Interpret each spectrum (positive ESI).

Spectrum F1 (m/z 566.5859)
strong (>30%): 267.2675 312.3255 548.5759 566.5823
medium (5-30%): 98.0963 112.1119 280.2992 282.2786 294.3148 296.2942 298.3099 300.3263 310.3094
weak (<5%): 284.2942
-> Ion C37H76NO2+, likely [M+H]+ of C37H75NO2; structure open. Confidence 0.91. Observed at 3736 s.

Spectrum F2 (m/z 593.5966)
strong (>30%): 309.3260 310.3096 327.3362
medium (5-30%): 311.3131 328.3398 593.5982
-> Ion C38H77N2O2+, likely [M+H]+ of C38H76N2O2; structure open. Confidence 0.99. Observed at 3738 s.
Ranked candidates for C38H76N2O2 [M+H]+: CCCCCCCCCCCCCCCCCC(=O)NCCNC(=O)CCCCCCCCCCCCCCCCC, p=0.56; not listed, p=0.44

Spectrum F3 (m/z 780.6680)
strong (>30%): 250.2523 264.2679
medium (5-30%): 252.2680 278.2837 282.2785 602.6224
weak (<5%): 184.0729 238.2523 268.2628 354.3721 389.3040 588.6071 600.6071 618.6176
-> Ion C47H90NO7+, likely [M+H-H2O]+ of C47H91NO8; structure open. Likely class: Sphingolipids. Confidence 0.99. Observed at 3740 s.

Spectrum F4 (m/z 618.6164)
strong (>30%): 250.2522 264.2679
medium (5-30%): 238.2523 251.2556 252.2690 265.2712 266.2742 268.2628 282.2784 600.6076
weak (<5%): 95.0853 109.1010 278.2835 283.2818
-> Main product ions: 282.2784 C18H36NO+, 264.2679 C18H34N+, 252.2690 C17H34N+, 250.2522 C17H32N+. Cer 41:1;O2, C41H81NO3, [M+H-H2O]+; ceramide by its class-specific fragments. Sum composition; the individual chains are not resolved. Observed at 3742 s.

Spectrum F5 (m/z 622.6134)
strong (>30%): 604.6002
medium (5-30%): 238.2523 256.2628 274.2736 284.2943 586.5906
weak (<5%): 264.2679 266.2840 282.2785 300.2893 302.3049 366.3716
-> Ion C40H80NO3+, likely [M+H]+ of C40H79NO3; structure open. Likely class: Sphingolipids. Confidence 1.00. Observed at 3744 s.

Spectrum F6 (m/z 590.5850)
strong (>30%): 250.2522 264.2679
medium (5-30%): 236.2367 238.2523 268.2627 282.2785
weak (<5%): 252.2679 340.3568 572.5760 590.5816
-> Lipid: Cer 39:1;O2 (C39H77NO3, [M+H-H2O]+). Observed at 3751 s.

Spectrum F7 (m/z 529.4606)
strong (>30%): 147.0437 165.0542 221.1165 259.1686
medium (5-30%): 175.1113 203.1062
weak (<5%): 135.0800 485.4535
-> Main product ions: 259.1686 C17H23O2+, 221.1165 C13H17O3+, 165.0542 C9H9O3+, 147.0437 C9H7O2+. The ion is C35H61O3+. Likely class: Fatty Acyls. Confidence 0.99. Observed at 3758 s.

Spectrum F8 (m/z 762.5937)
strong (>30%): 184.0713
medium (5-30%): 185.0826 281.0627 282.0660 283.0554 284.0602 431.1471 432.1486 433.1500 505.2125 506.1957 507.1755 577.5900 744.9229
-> Fragments are those of a phosphatidylcholine. Mass fits PC 34:0, C42H84NO8P, as [M+H]+. Observed at 3763 s.

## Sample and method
Source: Homo sapiens
MS platform: LTQ Orbitrap Velos
Study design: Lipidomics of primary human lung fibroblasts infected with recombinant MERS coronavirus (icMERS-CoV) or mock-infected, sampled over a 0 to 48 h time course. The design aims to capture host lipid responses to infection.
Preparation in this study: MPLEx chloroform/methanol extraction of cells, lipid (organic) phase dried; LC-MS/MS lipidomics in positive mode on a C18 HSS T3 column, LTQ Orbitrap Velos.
Sample metadata: treatment: mock infection (control); material: primary lung fibroblasts; time: 24 h; method: lipidomics LC-MS/MS, HSST3 column, positive mode
Title: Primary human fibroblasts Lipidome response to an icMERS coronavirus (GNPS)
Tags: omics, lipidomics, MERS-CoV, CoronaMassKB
